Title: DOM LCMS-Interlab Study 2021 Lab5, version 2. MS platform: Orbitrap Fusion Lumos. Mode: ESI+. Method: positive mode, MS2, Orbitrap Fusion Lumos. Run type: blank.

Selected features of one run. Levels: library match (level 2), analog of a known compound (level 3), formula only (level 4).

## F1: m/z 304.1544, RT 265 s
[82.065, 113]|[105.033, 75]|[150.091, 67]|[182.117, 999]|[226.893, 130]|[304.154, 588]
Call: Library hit: Cocaine; C17H21NO4; [M+H]+; COC(=O)C1C(OC(=O)c2ccccc2)CC2CCC1N2C. Belongs to Benzenoids / Benzene and substituted derivatives.
Fragment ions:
  82.065 C5H8N+
  105.033 C7H5O+ benzoyl
  150.091 C9H12NO+ (loss of C8H10O3)
  182.117 C10H16NO2+ (loss of C7H6O2)
  304.154 C17H22NO4+ (precursor)

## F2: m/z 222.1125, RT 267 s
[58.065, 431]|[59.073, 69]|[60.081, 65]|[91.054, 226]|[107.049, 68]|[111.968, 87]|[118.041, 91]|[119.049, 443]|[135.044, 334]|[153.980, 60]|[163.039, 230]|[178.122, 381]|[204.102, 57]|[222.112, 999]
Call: Ion formula C12H16NO3+; adduct and structure open.
Fragment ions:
  58.065 C3H8N+ (loss of C9H8O3)
  60.081 C3H10N+ (loss of C9H6O3)
  91.054 C7H7+ (loss of C5H9NO3)
  107.049 C7H7O+ (loss of C5H9NO2)
  118.041 C8H6O+•
  119.049 C8H7O+ (loss of C4H9NO2)
  135.044 C8H7O2+ (loss of C4H9NO)
  163.039 C9H7O3+ (loss of C3H9N)
  178.122 C11H16NO+ (loss of CO2)
  204.102 C12H14NO2+ (loss of H2O)
  222.112 C12H16NO3+ (precursor)

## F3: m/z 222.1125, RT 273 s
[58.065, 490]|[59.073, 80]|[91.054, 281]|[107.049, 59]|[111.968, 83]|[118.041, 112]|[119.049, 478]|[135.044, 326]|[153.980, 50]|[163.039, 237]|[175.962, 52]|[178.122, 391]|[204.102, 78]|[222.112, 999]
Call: Ion formula C12H16NO3+; adduct and structure open.
Fragment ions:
  58.065 C3H8N+ (loss of C9H8O3)
  91.054 C7H7+ (loss of C5H9NO3)
  107.049 C7H7O+ (loss of C5H9NO2)
  118.041 C8H6O+•
  119.049 C8H7O+ (loss of C4H9NO2)
  135.044 C8H7O2+ (loss of C4H9NO)
  163.039 C9H7O3+ (loss of C3H9N)
  178.122 C11H16NO+ (loss of CO2)
  204.102 C12H14NO2+ (loss of H2O)
  222.112 C12H16NO3+ (precursor)

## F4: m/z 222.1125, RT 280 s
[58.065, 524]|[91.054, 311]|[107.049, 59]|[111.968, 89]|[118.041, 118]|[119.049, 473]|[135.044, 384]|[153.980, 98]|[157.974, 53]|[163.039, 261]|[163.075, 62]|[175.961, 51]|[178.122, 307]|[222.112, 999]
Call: Ion formula C12H16NO3+; adduct and structure open.
Fragment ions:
  58.065 C3H8N+ (loss of C9H8O3)
  91.054 C7H7+ (loss of C5H9NO3)
  107.049 C7H7O+ (loss of C5H9NO2)
  118.041 C8H6O+•
  119.049 C8H7O+ (loss of C4H9NO2)
  135.044 C8H7O2+ (loss of C4H9NO)
  163.039 C9H7O3+ (loss of C3H9N)
  163.075 C10H11O2+ (loss of C2H5NO)
  178.122 C11H16NO+ (loss of CO2)
  222.112 C12H16NO3+ (precursor)

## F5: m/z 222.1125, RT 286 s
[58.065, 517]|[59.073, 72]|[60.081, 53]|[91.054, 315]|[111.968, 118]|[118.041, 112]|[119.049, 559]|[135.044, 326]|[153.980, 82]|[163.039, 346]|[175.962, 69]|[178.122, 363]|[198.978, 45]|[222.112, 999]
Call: Ion formula C12H16NO3+; adduct and structure open.
Fragment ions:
  58.065 C3H8N+ (loss of C9H8O3)
  60.081 C3H10N+ (loss of C9H6O3)
  91.054 C7H7+ (loss of C5H9NO3)
  118.041 C8H6O+•
  119.049 C8H7O+ (loss of C4H9NO2)
  135.044 C8H7O2+ (loss of C4H9NO)
  163.039 C9H7O3+ (loss of C3H9N)
  178.122 C11H16NO+ (loss of CO2)
  222.112 C12H16NO3+ (precursor)

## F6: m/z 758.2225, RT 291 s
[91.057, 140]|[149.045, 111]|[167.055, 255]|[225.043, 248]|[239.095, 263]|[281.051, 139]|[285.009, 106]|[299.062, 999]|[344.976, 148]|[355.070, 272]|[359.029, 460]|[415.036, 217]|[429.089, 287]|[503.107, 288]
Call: Unknown.

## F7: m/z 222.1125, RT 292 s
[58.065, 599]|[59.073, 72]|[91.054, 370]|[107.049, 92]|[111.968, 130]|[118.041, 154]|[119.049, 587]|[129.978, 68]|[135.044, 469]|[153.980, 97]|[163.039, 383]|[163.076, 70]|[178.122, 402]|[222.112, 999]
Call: Ion formula C12H16NO3+; adduct and structure open.
Fragment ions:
  58.065 C3H8N+ (loss of C9H8O3)
  91.054 C7H7+ (loss of C5H9NO3)
  107.049 C7H7O+ (loss of C5H9NO2)
  118.041 C8H6O+•
  119.049 C8H7O+ (loss of C4H9NO2)
  135.044 C8H7O2+ (loss of C4H9NO)
  163.039 C9H7O3+ (loss of C3H9N)
  163.076 C10H11O2+ (loss of C2H5NO)
  178.122 C11H16NO+ (loss of CO2)
  222.112 C12H16NO3+ (precursor)

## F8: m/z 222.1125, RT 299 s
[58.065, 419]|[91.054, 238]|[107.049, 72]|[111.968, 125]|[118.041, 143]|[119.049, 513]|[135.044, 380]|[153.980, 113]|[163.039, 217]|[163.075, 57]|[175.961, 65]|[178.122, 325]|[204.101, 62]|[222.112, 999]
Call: Ion formula C12H16NO3+; adduct and structure open.
Fragment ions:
  58.065 C3H8N+ (loss of C9H8O3)
  91.054 C7H7+ (loss of C5H9NO3)
  107.049 C7H7O+ (loss of C5H9NO2)
  118.041 C8H6O+•
  119.049 C8H7O+ (loss of C4H9NO2)
  135.044 C8H7O2+ (loss of C4H9NO)
  163.039 C9H7O3+ (loss of C3H9N)
  163.075 C10H11O2+ (loss of C2H5NO)
  178.122 C11H16NO+ (loss of CO2)
  204.101 C12H14NO2+ (loss of H2O)
  222.112 C12H16NO3+ (precursor)

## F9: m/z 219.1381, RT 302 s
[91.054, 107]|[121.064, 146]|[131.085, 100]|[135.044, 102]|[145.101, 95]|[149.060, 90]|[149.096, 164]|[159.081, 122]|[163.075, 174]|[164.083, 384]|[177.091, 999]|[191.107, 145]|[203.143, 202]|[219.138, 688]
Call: Ion formula C14H19O2+; adduct and structure open.
Fragment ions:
  91.054 C7H7+ (loss of C7H12O2)
  121.064 C8H9O+ (loss of C6H10O)
  131.085 C10H11+ (loss of C4H8O2)
  135.044 C8H7O2+ (loss of C6H12)
  145.101 C11H13+ (loss of C3H6O2)
  149.060 C9H9O2+ (loss of C5H10)
  149.096 C10H13O+ (loss of C4H6O)
  159.081 C11H11O+ (loss of C3H8O)
  163.075 C10H11O2+ (loss of C4H8)
  164.083 C10H12O2+•
  177.091 C11H13O2+ (loss of C3H6)
  191.107 C12H15O2+ (loss of C2H4)
  219.138 C14H19O2+ (precursor)
Structure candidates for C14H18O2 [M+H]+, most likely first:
  2,2,7,7-tetramethyl-3,6-dihydrofuro[3,2-g][1]benzofuran, CC1(C)Cc2ccc3c(c2O1)OC(C)(C)C3, p=0.12
  3,8-dimethyl-2,3,4,7,8,9-hexahydropyrano[2,3-g]chromene, CC1COc2cc3c(cc2C1)OCC(C)C3, p=0.05
  2,2-dimethyl-7-(2-methylprop-2-enoxy)-3H-1-benzofuran, C=C(C)COc1cccc2c1OC(C)(C)C2, p=0.04
  other, p=0.79

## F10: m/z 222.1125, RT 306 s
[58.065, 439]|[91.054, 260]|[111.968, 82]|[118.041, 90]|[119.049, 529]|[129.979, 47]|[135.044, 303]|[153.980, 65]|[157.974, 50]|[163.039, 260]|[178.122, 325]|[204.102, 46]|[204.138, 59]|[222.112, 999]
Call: Ion formula C12H16NO3+; adduct and structure open.
Fragment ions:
  58.065 C3H8N+ (loss of C9H8O3)
  91.054 C7H7+ (loss of C5H9NO3)
  118.041 C8H6O+•
  119.049 C8H7O+ (loss of C4H9NO2)
  135.044 C8H7O2+ (loss of C4H9NO)
  163.039 C9H7O3+ (loss of C3H9N)
  178.122 C11H16NO+ (loss of CO2)
  204.102 C12H14NO2+ (loss of H2O)
  222.112 C12H16NO3+ (precursor)

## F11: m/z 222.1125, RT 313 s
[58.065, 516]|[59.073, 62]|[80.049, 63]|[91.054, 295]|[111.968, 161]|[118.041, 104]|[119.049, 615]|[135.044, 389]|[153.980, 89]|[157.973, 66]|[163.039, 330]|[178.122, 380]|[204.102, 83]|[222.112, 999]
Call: Ion formula C12H16NO3+; adduct and structure open.
Fragment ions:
  58.065 C3H8N+ (loss of C9H8O3)
  80.049 C5H6N+ (loss of C7H10O3)
  91.054 C7H7+ (loss of C5H9NO3)
  118.041 C8H6O+•
  119.049 C8H7O+ (loss of C4H9NO2)
  135.044 C8H7O2+ (loss of C4H9NO)
  163.039 C9H7O3+ (loss of C3H9N)
  178.122 C11H16NO+ (loss of CO2)
  204.102 C12H14NO2+ (loss of H2O)
  222.112 C12H16NO3+ (precursor)

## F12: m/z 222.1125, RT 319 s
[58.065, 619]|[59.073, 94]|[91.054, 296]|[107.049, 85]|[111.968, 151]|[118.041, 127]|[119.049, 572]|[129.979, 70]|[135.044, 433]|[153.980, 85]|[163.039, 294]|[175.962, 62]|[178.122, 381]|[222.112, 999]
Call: Ion formula C12H16NO3+; adduct and structure open.
Fragment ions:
  58.065 C3H8N+ (loss of C9H8O3)
  91.054 C7H7+ (loss of C5H9NO3)
  107.049 C7H7O+ (loss of C5H9NO2)
  118.041 C8H6O+•
  119.049 C8H7O+ (loss of C4H9NO2)
  135.044 C8H7O2+ (loss of C4H9NO)
  163.039 C9H7O3+ (loss of C3H9N)
  178.122 C11H16NO+ (loss of CO2)
  222.112 C12H16NO3+ (precursor)

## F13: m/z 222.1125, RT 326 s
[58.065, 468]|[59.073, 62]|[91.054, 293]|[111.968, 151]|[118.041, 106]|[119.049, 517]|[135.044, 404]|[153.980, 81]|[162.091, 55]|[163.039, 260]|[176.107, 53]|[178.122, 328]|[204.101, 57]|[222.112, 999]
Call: Ion formula C12H16NO3+; adduct and structure open.
Fragment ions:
  58.065 C3H8N+ (loss of C9H8O3)
  91.054 C7H7+ (loss of C5H9NO3)
  118.041 C8H6O+•
  119.049 C8H7O+ (loss of C4H9NO2)
  135.044 C8H7O2+ (loss of C4H9NO)
  162.091 C10H12NO+ (loss of C2H4O2)
  163.039 C9H7O3+ (loss of C3H9N)
  176.107 C11H14NO+ (loss of CH2O2)
  178.122 C11H16NO+ (loss of CO2)
  204.101 C12H14NO2+ (loss of H2O)
  222.112 C12H16NO3+ (precursor)

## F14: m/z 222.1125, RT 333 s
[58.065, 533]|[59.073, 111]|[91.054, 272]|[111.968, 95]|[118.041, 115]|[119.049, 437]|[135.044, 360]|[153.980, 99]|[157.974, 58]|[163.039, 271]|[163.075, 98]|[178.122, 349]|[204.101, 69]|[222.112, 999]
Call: Ion formula C12H16NO3+; adduct and structure open.
Fragment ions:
  58.065 C3H8N+ (loss of C9H8O3)
  91.054 C7H7+ (loss of C5H9NO3)
  118.041 C8H6O+•
  119.049 C8H7O+ (loss of C4H9NO2)
  135.044 C8H7O2+ (loss of C4H9NO)
  163.039 C9H7O3+ (loss of C3H9N)
  163.075 C10H11O2+ (loss of C2H5NO)
  178.122 C11H16NO+ (loss of CO2)
  204.101 C12H14NO2+ (loss of H2O)
  222.112 C12H16NO3+ (precursor)

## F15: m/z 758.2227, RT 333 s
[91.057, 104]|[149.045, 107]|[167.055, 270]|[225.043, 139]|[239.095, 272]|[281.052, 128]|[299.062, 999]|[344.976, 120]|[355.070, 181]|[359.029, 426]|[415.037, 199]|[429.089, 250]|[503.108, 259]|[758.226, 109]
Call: No annotation.

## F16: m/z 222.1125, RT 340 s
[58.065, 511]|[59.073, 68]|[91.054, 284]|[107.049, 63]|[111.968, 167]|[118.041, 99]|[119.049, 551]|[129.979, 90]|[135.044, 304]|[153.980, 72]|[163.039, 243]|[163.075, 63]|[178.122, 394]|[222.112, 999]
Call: Ion formula C12H16NO3+; adduct and structure open.
Fragment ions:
  58.065 C3H8N+ (loss of C9H8O3)
  91.054 C7H7+ (loss of C5H9NO3)
  107.049 C7H7O+ (loss of C5H9NO2)
  118.041 C8H6O+•
  119.049 C8H7O+ (loss of C4H9NO2)
  135.044 C8H7O2+ (loss of C4H9NO)
  163.039 C9H7O3+ (loss of C3H9N)
  163.075 C10H11O2+ (loss of C2H5NO)
  178.122 C11H16NO+ (loss of CO2)
  222.112 C12H16NO3+ (precursor)

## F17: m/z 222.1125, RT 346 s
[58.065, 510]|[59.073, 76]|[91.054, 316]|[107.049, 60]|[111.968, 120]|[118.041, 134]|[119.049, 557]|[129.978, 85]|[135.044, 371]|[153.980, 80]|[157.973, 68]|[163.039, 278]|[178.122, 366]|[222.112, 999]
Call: Ion formula C12H16NO3+; adduct and structure open.
Fragment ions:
  58.065 C3H8N+ (loss of C9H8O3)
  91.054 C7H7+ (loss of C5H9NO3)
  107.049 C7H7O+ (loss of C5H9NO2)
  118.041 C8H6O+•
  119.049 C8H7O+ (loss of C4H9NO2)
  135.044 C8H7O2+ (loss of C4H9NO)
  163.039 C9H7O3+ (loss of C3H9N)
  178.122 C11H16NO+ (loss of CO2)
  222.112 C12H16NO3+ (precursor)

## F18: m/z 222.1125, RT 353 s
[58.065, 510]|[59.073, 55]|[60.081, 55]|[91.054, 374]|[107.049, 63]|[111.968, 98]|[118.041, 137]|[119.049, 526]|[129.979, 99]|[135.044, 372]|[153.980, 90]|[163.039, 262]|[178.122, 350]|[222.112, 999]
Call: Ion formula C12H16NO3+; adduct and structure open.
Fragment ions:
  58.065 C3H8N+ (loss of C9H8O3)
  60.081 C3H10N+ (loss of C9H6O3)
  91.054 C7H7+ (loss of C5H9NO3)
  107.049 C7H7O+ (loss of C5H9NO2)
  118.041 C8H6O+•
  119.049 C8H7O+ (loss of C4H9NO2)
  135.044 C8H7O2+ (loss of C4H9NO)
  163.039 C9H7O3+ (loss of C3H9N)
  178.122 C11H16NO+ (loss of CO2)
  222.112 C12H16NO3+ (precursor)

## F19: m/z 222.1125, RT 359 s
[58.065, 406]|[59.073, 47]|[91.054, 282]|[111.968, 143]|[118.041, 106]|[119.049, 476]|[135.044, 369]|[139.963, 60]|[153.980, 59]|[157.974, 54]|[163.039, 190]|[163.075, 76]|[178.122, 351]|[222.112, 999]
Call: Ion formula C12H16NO3+; adduct and structure open.
Fragment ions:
  58.065 C3H8N+ (loss of C9H8O3)
  91.054 C7H7+ (loss of C5H9NO3)
  118.041 C8H6O+•
  119.049 C8H7O+ (loss of C4H9NO2)
  135.044 C8H7O2+ (loss of C4H9NO)
  163.039 C9H7O3+ (loss of C3H9N)
  163.075 C10H11O2+ (loss of C2H5NO)
  178.122 C11H16NO+ (loss of CO2)
  222.112 C12H16NO3+ (precursor)

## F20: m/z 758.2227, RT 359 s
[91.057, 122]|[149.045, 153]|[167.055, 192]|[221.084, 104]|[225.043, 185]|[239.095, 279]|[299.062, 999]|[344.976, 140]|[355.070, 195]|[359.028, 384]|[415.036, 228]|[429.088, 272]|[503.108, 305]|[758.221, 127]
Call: No annotation.

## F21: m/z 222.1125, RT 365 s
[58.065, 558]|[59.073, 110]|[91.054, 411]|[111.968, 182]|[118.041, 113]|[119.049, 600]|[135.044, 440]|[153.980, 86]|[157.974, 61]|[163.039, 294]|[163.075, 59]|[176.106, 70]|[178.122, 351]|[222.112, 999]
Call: Ion formula C12H16NO3+; adduct and structure open.
Fragment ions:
  58.065 C3H8N+ (loss of C9H8O3)
  91.054 C7H7+ (loss of C5H9NO3)
  118.041 C8H6O+•
  119.049 C8H7O+ (loss of C4H9NO2)
  135.044 C8H7O2+ (loss of C4H9NO)
  163.039 C9H7O3+ (loss of C3H9N)
  163.075 C10H11O2+ (loss of C2H5NO)
  176.106 C11H14NO+ (loss of CH2O2)
  178.122 C11H16NO+ (loss of CO2)
  222.112 C12H16NO3+ (precursor)

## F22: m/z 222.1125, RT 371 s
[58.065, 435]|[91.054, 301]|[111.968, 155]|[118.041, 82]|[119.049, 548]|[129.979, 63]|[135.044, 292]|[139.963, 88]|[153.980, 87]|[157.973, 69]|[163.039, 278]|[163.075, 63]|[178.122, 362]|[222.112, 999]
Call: Ion formula C12H16NO3+; adduct and structure open.
Fragment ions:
  58.065 C3H8N+ (loss of C9H8O3)
  91.054 C7H7+ (loss of C5H9NO3)
  118.041 C8H6O+•
  119.049 C8H7O+ (loss of C4H9NO2)
  135.044 C8H7O2+ (loss of C4H9NO)
  163.039 C9H7O3+ (loss of C3H9N)
  163.075 C10H11O2+ (loss of C2H5NO)
  178.122 C11H16NO+ (loss of CO2)
  222.112 C12H16NO3+ (precursor)

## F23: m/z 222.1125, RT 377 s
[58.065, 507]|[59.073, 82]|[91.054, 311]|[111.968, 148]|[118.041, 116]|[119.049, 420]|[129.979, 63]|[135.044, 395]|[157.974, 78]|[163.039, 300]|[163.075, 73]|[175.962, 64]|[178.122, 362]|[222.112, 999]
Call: Ion formula C12H16NO3+; adduct and structure open.
Fragment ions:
  58.065 C3H8N+ (loss of C9H8O3)
  91.054 C7H7+ (loss of C5H9NO3)
  118.041 C8H6O+•
  119.049 C8H7O+ (loss of C4H9NO2)
  135.044 C8H7O2+ (loss of C4H9NO)
  163.039 C9H7O3+ (loss of C3H9N)
  163.075 C10H11O2+ (loss of C2H5NO)
  178.122 C11H16NO+ (loss of CO2)
  222.112 C12H16NO3+ (precursor)

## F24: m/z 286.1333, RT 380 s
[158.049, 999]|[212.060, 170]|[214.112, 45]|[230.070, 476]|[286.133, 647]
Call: Likely formula C11H19N5O2S ([M+H]+, ion C11H20N5O2S+). Class: Triazines.
Fragment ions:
  212.060 C7H10N5OS+ (loss of C4H10O)
  214.112 C8H16N5S+ (loss of C3H4O2)
  230.070 C7H12N5O2S+ (loss of C4H8)
  286.133 C11H20N5O2S+ (precursor)
Structure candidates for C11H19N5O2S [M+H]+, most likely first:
  CSc1nc(NCCC(=O)O)nc(NC(C)(C)C)n1 (in silico), p=0.06
  CNc1nc(NC(C)(C)C)nc(SCCC(=O)O)n1, p=0.06
  other, p=0.88

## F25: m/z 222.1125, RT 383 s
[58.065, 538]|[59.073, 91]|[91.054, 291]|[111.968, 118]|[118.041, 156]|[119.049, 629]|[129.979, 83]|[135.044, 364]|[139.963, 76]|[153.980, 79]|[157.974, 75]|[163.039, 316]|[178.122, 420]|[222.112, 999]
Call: Ion formula C12H16NO3+; adduct and structure open.
Fragment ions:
  58.065 C3H8N+ (loss of C9H8O3)
  91.054 C7H7+ (loss of C5H9NO3)
  118.041 C8H6O+•
  119.049 C8H7O+ (loss of C4H9NO2)
  135.044 C8H7O2+ (loss of C4H9NO)
  163.039 C9H7O3+ (loss of C3H9N)
  178.122 C11H16NO+ (loss of CO2)
  222.112 C12H16NO3+ (precursor)

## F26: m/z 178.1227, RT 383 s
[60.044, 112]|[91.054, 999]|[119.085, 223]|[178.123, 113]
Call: Likely formula C11H15NO ([M+H]+, ion C11H16NO+). Class: Benzene and substituted derivatives.
Fragment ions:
  60.044 C2H6NO+ (loss of C9H10)
  91.054 C7H7+ (loss of C4H9NO)
  119.085 C9H11+ (loss of C2H5NO)
  178.123 C11H16NO+ (precursor)
Structure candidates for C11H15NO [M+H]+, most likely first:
  CC(=O)NC(C)Cc1ccccc1, p=0.15
  methyl (2R)-2-methyl-3-phenylpropanimidate, COC(=N)C(C)Cc1ccccc1, p=0.03
  other, p=0.82

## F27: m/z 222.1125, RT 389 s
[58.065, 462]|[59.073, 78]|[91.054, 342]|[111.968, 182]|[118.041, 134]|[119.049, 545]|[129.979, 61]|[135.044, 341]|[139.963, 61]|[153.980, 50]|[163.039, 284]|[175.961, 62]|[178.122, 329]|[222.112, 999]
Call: Ion formula C12H16NO3+; adduct and structure open.
Fragment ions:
  58.065 C3H8N+ (loss of C9H8O3)
  91.054 C7H7+ (loss of C5H9NO3)
  118.041 C8H6O+•
  119.049 C8H7O+ (loss of C4H9NO2)
  135.044 C8H7O2+ (loss of C4H9NO)
  163.039 C9H7O3+ (loss of C3H9N)
  178.122 C11H16NO+ (loss of CO2)
  222.112 C12H16NO3+ (precursor)

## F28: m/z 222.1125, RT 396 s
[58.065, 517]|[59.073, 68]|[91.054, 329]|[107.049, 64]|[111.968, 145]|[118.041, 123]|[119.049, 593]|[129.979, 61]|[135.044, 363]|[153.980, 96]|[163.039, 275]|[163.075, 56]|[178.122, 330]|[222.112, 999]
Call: Ion formula C12H16NO3+; adduct and structure open.
Fragment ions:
  58.065 C3H8N+ (loss of C9H8O3)
  91.054 C7H7+ (loss of C5H9NO3)
  107.049 C7H7O+ (loss of C5H9NO2)
  118.041 C8H6O+•
  119.049 C8H7O+ (loss of C4H9NO2)
  135.044 C8H7O2+ (loss of C4H9NO)
  163.039 C9H7O3+ (loss of C3H9N)
  163.075 C10H11O2+ (loss of C2H5NO)
  178.122 C11H16NO+ (loss of CO2)
  222.112 C12H16NO3+ (precursor)

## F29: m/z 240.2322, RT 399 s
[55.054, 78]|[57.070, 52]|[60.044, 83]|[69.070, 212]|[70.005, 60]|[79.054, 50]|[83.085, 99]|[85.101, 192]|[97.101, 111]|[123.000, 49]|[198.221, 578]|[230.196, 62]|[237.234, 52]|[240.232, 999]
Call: Ion formula C15H30NO+; adduct and structure open.
Fragment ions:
  55.054 C4H7+ (loss of C11H23NO)
  57.070 C4H9+ (loss of C11H21NO)
  60.044 C2H6NO+ (loss of C13H24)
  69.070 C5H9+ (loss of C10H21NO)
  79.054 C6H7+ (loss of C9H23NO)
  83.085 C6H11+ (loss of C9H19NO)
  85.101 C6H13+ (loss of C9H17NO)
  97.101 C7H13+ (loss of C8H17NO)
  198.221 C13H28N+ (loss of C2H2O)
  240.232 C15H30NO+ (precursor)

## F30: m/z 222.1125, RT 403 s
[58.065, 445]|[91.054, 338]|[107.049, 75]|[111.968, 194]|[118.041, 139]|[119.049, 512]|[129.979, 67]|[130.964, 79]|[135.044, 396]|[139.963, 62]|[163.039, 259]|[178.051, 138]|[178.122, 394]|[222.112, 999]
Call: Ion formula C12H16NO3+; adduct and structure open.
Fragment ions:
  58.065 C3H8N+ (loss of C9H8O3)
  91.054 C7H7+ (loss of C5H9NO3)
  107.049 C7H7O+ (loss of C5H9NO2)
  118.041 C8H6O+•
  119.049 C8H7O+ (loss of C4H9NO2)
  135.044 C8H7O2+ (loss of C4H9NO)
  163.039 C9H7O3+ (loss of C3H9N)
  178.122 C11H16NO+ (loss of CO2)
  222.112 C12H16NO3+ (precursor)

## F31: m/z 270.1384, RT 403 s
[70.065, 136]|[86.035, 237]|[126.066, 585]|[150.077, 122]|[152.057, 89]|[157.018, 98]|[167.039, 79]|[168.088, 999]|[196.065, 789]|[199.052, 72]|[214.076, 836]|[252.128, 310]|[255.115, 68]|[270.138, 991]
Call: Likely formula C11H19N5OS ([M+H]+, ion C11H20N5OS+). Class: Triazines.
Fragment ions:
  70.065 C4H8N+
  126.066 C5H8N3O+ (loss of C6H12N2S)
  150.077 C6H8N5+ (loss of C5H12OS)
  152.057 C5H6N5O+ (loss of C6H14S)
  157.018 C4H5N4OS+ (loss of C7H15N)
  167.039 C6H7N4S+ (loss of C5H13NO)
  168.088 C6H10N5O+ (loss of C5H10S)
  196.065 C7H10N5S+ (loss of C4H10O)
  214.076 C7H12N5OS+ (loss of C4H8)
  252.128 C11H18N5S+ (loss of H2O)
  270.138 C11H20N5OS+ (precursor)
Structure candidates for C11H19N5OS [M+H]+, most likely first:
  CS(=O)c1nc(NC2CC2)nc(NC(C)(C)C)n1, p=0.49
  other, p=0.51

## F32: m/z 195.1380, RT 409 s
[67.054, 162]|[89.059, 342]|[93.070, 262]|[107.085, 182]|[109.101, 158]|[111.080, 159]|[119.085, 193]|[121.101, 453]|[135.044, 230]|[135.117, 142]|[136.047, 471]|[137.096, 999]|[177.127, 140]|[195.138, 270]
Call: Ion formula C12H19O2+; adduct and structure open.
Fragment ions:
  67.054 C5H7+ (loss of C7H12O2)
  93.070 C7H9+ (loss of C5H10O2)
  107.085 C8H11+ (loss of C4H8O2)
  109.101 C8H13+ (loss of C4H6O2)
  111.080 C7H11O+ (loss of C5H8O)
  119.085 C9H11+ (loss of C3H8O2)
  121.101 C9H13+ (loss of C3H6O2)
  135.117 C10H15+ (loss of C2H4O2)
  137.096 C9H13O+ (loss of C3H6O)
  177.127 C12H17O+ (loss of H2O)
  195.138 C12H19O2+ (precursor)

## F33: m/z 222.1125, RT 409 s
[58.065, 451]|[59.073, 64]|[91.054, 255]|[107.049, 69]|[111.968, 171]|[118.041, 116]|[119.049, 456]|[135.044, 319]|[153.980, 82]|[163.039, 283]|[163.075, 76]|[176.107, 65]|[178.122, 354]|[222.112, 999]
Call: Ion formula C12H16NO3+; adduct and structure open.
Fragment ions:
  58.065 C3H8N+ (loss of C9H8O3)
  91.054 C7H7+ (loss of C5H9NO3)
  107.049 C7H7O+ (loss of C5H9NO2)
  118.041 C8H6O+•
  119.049 C8H7O+ (loss of C4H9NO2)
  135.044 C8H7O2+ (loss of C4H9NO)
  163.039 C9H7O3+ (loss of C3H9N)
  163.075 C10H11O2+ (loss of C2H5NO)
  176.107 C11H14NO+ (loss of CH2O2)
  178.122 C11H16NO+ (loss of CO2)
  222.112 C12H16NO3+ (precursor)
